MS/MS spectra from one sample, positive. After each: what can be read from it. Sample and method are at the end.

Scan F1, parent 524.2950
strong (>30%): 425.2267 524.2942 [precursor]
medium (5-30%): 221.0913 [C11H13N2O3+] 240.1210 [C10H19NNaO4+] 354.1893 [C16H29NNaO6+] 361.0661 395.1530
weak (<5%): 81.9351 257.2086 305.3409 396.4567
ID: The ion is C24H43N3NaO8+. Another ion of the same compound would help confirm this. RT = 270 s

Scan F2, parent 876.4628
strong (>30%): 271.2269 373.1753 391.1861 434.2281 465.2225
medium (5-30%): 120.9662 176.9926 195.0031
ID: Unassigned. RT = 271 s

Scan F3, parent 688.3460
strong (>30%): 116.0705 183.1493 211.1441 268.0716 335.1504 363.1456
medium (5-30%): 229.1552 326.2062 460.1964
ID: Not annotated. RT = 271 s

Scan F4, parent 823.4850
strong (>30%): 271.2267 [C16H31O3+] 394.2357 [C18H37NO6P+] 412.2464 [C18H39NO7P+]
medium (5-30%): 240.2327 [C15H30NO+] 351.1936 [C16H32O6P+]
weak (<5%): 155.0107 [C3H8O5P+]
ID: The ion is C36H77N2O14P2+. RT = 272 s

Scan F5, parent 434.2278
strong (>30%): 271.2267 [C16H31O3+] 391.1859 [C16H33NaO7P+ (loss of C2H5N)]
medium (5-30%): 120.9661 195.0032 [C3H9NaO6P+] 373.1754 [C16H31NaO6P+ (loss of C2H7NO)] 434.2279 [precursor]
weak (<5%): 145.9978 311.2186 [C16H32NaO4+]
ID: The ion is C18H38NNaO7P+. RT = 272 s

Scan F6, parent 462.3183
strong (>30%): 172.1333 [C9H18NO2+] 200.1282 [C10H18NO3+]
medium (5-30%): 104.0706 [C4H10NO2+] 218.1389 [C10H20NO4+] 314.1959 [C16H28NO5+]
ID: Likely formula C22H40N2O7 ([M+NH4]+, ion C22H44N3O7+). RT = 273 s

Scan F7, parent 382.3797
strong (>30%): 294.2789 [C19H36NO+ (loss of C4H12N2)] 365.3529 [C23H45N2O+ (loss of NH3)] 382.3795 [precursor]
medium (5-30%): 311.3054 [C19H39N2O+ (loss of C4H9N)]
ID: Likely formula C23H47N3O ([M+H]+, ion C23H48N3O+). RT = 275 s

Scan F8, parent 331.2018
strong (>30%): 159.0917 [C10H11N2+ tryptophan immonium] 188.0706 [C11H10NO2+ from *C(Cc1c[nH]c2ccccc12)C(=O)O]
medium (5-30%): 98.9843 146.0601 [C9H8NO+] 205.0974 [C11H13N2O2+ from *NC(Cc1c[nH]c2ccccc12)C(=O)O] 285.1953 [C18H25N2O+ (loss of CH2O2)]
weak (<5%): 130.0651 [C9H8N+ indolylmethyl (quinolinium)]
ID: Level 2: Trp-C8:0 | C19H26N2O3 | [M+H]+ | CCCCCCCC(=O)NC(Cc1c[nH]c2ccccc12)C(=O)O. RT = 276 s

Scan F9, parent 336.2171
strong (>30%): 136.0757 [C8H10NO+ tyrosine immonium] 165.0548 [C9H9O3+ from *C(Cc1ccc(O)cc1)C(=O)O] 182.0813 [C9H12NO3+ from *NC(Cc1ccc(O)cc1)C(=O)O]
medium (5-30%): 119.0493 [C8H7O+] 123.0440 [C7H7O2+] 147.0441 [C9H7O2+]
weak (<5%): 95.0857 [C7H11+]
ID: C19H29NO4, seen as [M+H]+. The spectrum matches C10:0 N-Acyl Tyrosine, CCCCCCCCCC(=O)NC(Cc1ccc(O)cc1)C(=O)O (MSI level 2). RT = 277 s

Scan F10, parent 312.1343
strong (>30%): 266.1288 [C16H16N3O+ (loss of CH2O2)] 312.1341 [precursor]
medium (5-30%): 185.0710 [C11H9N2O+] 213.0660 [C12H9N2O2+ (loss of C5H9NO)] 248.1183 [C16H14N3+ (loss of CH2O2 + H2O)]
ID: Likely formula C17H17N3O3 ([M+H]+, ion C17H18N3O3+). RT = 278 s.
Structure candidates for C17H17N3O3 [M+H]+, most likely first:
  CC(C)C(NC(=O)c1cc2c(cn1)[nH]c1ccccc12)C(=O)O: 0.31
  CC(C)C(NC(=O)c1nccc2c1[nH]c1ccccc12)C(=O)O (in silico): 0.09
  none of these: 0.60

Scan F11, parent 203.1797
strong (>30%): 95.0856 [C7H11+] 119.0857 [C9H11+ (loss of C6H12)] 133.1012 [C10H13+ (loss of C5H10)] 147.1169 [C11H15+ (loss of C4H8)] 203.1796 [precursor]
medium (5-30%): 81.0701 [C6H9+] 93.0700 [C7H9+] 105.0700 [C8H9+ (loss of C7H14)] 107.0856 [C8H11+ (loss of C7H12)] 109.1013 [C8H13+ (loss of C7H10)] 121.1012 [C9H13+ (loss of C6H10)] 123.1169 [C9H15+ (loss of C6H8)] 135.1170 [C10H15+ (loss of C5H8)] 161.1326 [C12H17+ (loss of C3H6)] 175.1485 [C13H19+ (loss of C2H4)]
weak (<5%): 79.0545 [C6H7+] 83.0860 [C6H11+] 91.0543 [C7H7+] 160.1245
ID: The ion is C15H23+. RT = 282 s

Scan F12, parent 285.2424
strong (>30%): 285.2424 [precursor]
medium (5-30%): 81.0701 [C6H9+] 83.0858 [C6H11+] 85.1014 [C6H13+] 95.0856 [C7H11+] 97.1013 [C7H13+] 109.1013 [C8H13+]
weak (<5%): 89.0598 103.0755 [C5H11O2+] 111.1169 [C8H15+] 123.1169 [C9H15+] 137.1327 [C10H17+] 211.2058 [C14H27O+ (loss of C3H6O2)] 229.2164 [C14H29O2+ (loss of C3H4O)]
ID: The ion is C17H33O3+. RT = 285 s

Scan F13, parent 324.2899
strong (>30%): 264.2686 [C18H34N+ (loss of C2H4O2)]
medium (5-30%): 265.2524 [C18H33O+ (loss of C2H5NO)] 306.2789 [C20H36NO+ (loss of H2O)] 324.2902 [precursor]
weak (<5%): 95.0857
ID: The ion is C20H38NO2+. RT = 285 s

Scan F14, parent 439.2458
strong (>30%): 155.0105 [C3H8O5P+] 285.2424 [C17H33O3+]
medium (5-30%): 81.0701 [C6H9+] 85.1013 [C6H13+] 95.0856 [C7H11+] 97.1013 [C7H13+] 98.9843 [H4O4P+] 109.1013 [C8H13+] 111.1169 [C8H15+] 421.2351 [C20H38O7P+ (loss of H2O)]
weak (<5%): 83.0857 [C6H11+] 123.1168 [C9H15+] 136.9999 [C3H6O4P+] 137.1325
ID: The ion is C20H40O8P+. RT = 286 s

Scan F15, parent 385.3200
strong (>30%): 158.0925 [C6H12N3O2+] 385.3177 [precursor]
medium (5-30%): 112.0867 [C5H10N3+] 115.0865 [C5H11N2O+] 116.0705 [C5H10NO2+] 175.1192 [C6H15N4O2+] 297.2998 326.2685 [C19H36NO3+ (loss of CH5N3)] 368.2911 [C20H38N3O3+ (loss of NH3)]
weak (<5%): 81.0698 [C6H9+] 114.1022 [C5H12N3+] 130.0977 [C5H12N3O+]
ID: Likely formula C20H40N4O3 ([M+H]+, ion C20H41N4O3+). RT = 289 s.
Structure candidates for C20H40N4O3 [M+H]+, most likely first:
  C14:0 N-Acyl Arginine, CCCCCCCCCCCCCC(=O)NC(CCCN=C(N)N)C(=O)O: 0.21
  none of these: 0.79

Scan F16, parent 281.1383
strong (>30%): 107.0856 [C8H11+] 135.0805 [C9H11O+]
medium (5-30%): 81.0336 [C5H5O+] 81.0701 [C6H9+] 83.0494 [C5H7O+] 83.0856 [C6H11+] 85.0286 [C4H5O2+] 91.0389 [C3H7O3+] 91.0543 [C7H7+] 95.0856 [C7H11+] 105.0699 [C8H9+] 109.1013 [C8H13+] 111.0442 [C6H7O2+] 119.0857 [C9H11+] 129.0546 [C6H9O3+] 147.0656 [C6H11O4+]
weak (<5%): 97.1011 99.0442 121.1012 135.1168 175.1480 [C13H19+] 231.2111
ID: The ion is C15H21O5+. RT = 290 s.
Structure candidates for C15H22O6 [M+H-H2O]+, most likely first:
  Cc1ccc(C2OC(CO)C(O)C(C(O)CO)O2)cc1C: 0.09
  Cc1ccc(C2OCC(O)C(C(O)C(O)CO)O2)c(C)c1: 0.05
  none of these: 0.86

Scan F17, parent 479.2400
strong (>30%): 176.9926 [C3H7NaO5P+] 195.0030 [C3H9NaO6P+] 285.2425 [C17H33O3+] 479.2385 [precursor]
medium (5-30%): 387.1925 438.1960 461.2266 [C20H39NaO8P+ (loss of H2O)]
weak (<5%): 85.1017 95.0857 [C7H11+] 109.1012 120.9660 269.0395 [C6H15NaO8P+] 405.1983
ID: Lipid LPG 14:0 (C20H41O9P, [M+Na]+); chains and positions are not fixed. RT = 290 s

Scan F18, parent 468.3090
strong (>30%): 104.1071 [C5H14NO+] 184.0734 [C5H15NO4P+] 271.2269 [C16H31O3+]
medium (5-30%): 86.0965 [C5H12N+] 450.2982 [C22H45NO6P+ (loss of H2O)] 468.3102 [precursor]
weak (<5%): 83.0856 95.0431 97.1010
ID: Level 3: LPC 14:0 | C22H46NO7P | [M+H]+. RT = 291 s

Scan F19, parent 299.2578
strong (>30%): 299.2578 [precursor]
medium (5-30%): 81.0701 [C6H9+] 83.0857 [C6H11+] 85.1013 [C6H13+] 95.0856 [C7H11+] 97.1012 [C7H13+] 109.1013 [C8H13+] 111.1169 [C8H15+] 123.1168 [C9H15+] 243.2320 [C15H31O2+ (loss of C3H4O)]
weak (<5%): 89.0597 103.0755 [C5H11O2+] 125.1327 [C9H17+] 137.1326 [C10H17+] 151.1483 [C11H19+]
ID: The ion is C18H35O3+. RT = 293 s

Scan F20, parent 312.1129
strong (>30%): 185.0711 [C11H9N2O+] 213.0660 312.1130 [precursor]
medium (5-30%): 167.0604 [C11H7N2+]
ID: Likely formula C20H13N3O ([M+H]+, ion C20H14N3O+). RT = 294 s.
Structure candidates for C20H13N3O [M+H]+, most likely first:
  (1H-Indol-3-yl)(9H-pyrido[3,4-b]indol-1-yl)methanone, O=C(c1c[nH]c2ccccc12)c1nccc2c1[nH]c1ccccc12: 0.16
  Marinoquinoline F, O=C(c1c[nH]c2ccccc12)c1nc2ccccc2c2cc[nH]c12: 0.10
  none of these: 0.74

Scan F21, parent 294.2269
strong (>30%): 87.0442 [C4H7O2+] 115.1118 [C7H15O+] 173.1536 [C10H21O2+]
medium (5-30%): 117.0910 [C6H13O2+] 277.2008 [C14H29O5+ (loss of NH3)]
weak (<5%): 97.1011 [C7H13+] 101.0958
ID: Likely formula C14H28O5 ([M+NH4]+, ion C14H32NO5+). RT = 294 s.
Structure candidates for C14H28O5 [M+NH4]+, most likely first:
  2-[2-(2-butoxypropoxy)propoxy]propyl formate, CCCCOC(C)COC(C)COC(C)COC=O: 0.09
  CCCCOCC(C)OCC(C)OCC(C)OC=O (in silico): 0.07
  CCCCOCCCOCCCOCCCOC=O (in silico): 0.03
  2-[2-(2-butan-2-yloxypropoxy)propoxy]propyl formate, CCC(C)OC(C)COC(C)COC(C)COC=O: 0.03
  none of these: 0.78

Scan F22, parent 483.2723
strong (>30%): 311.2578 [C19H35O3+]
medium (5-30%): 81.0702 [C6H9+] 83.0858 [C6H11+] 95.0857 [C7H11+] 97.1012 [C7H13+] 98.9842 [H4O4P+] 121.1014 [C9H13+] 135.1169 [C10H15+] 155.0107 [C3H8O5P+] 184.0738 447.2513 [C22H40O7P+ (loss of 2 H2O)]
ID: Likely formula C22H43O9P ([M+H]+, ion C22H44O9P+). RT = 295 s

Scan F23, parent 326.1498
strong (>30%): 76.0396 [C2H6NO2+] 185.0710 [C11H9N2O+] 213.0660 [C12H9N2O2+] 280.1447 [C17H18N3O+ (loss of CH2O2)] 326.1504 [precursor]
medium (5-30%): 81.0700 [C6H9+] 95.0858 [C7H11+] 212.0823 [C12H10N3O+]
ID: Likely formula C18H19N3O3 ([M+H]+, ion C18H20N3O3+). RT = 295 s

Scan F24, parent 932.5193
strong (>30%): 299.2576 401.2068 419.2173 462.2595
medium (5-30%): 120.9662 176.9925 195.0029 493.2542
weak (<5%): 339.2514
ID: No annotation. RT = 296 s

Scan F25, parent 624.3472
strong (>30%): 425.2262 [C19H34N2NaO7+] 525.2783 [C24H42N2NaO9+ (loss of C5H9NO)] 624.3471 [precursor]
medium (5-30%): 240.1206 [C10H19NNaO4+] 354.1891 [C16H29NNaO6+]
weak (<5%): 141.0524 208.0943 [C9H15NNaO3+] 222.0740 [C9H13NNaO4+] 308.1468 [C14H23NNaO5+] 321.1421 [C14H22N2NaO5+] 325.1737
ID: Likely formula C29H51N3O10 ([M+Na]+, ion C29H51N3NaO10+). Likely class: Peptidomimetics. RT = 299 s

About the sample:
Source: Bacillus cereus
Instrument: Q Exactive
Preparation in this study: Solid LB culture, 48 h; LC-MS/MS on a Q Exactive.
Sample metadata: strain: AH187; time: 48 h; medium: LB agar
Project: Baccereus
Tags: Bacillus cereus mutants
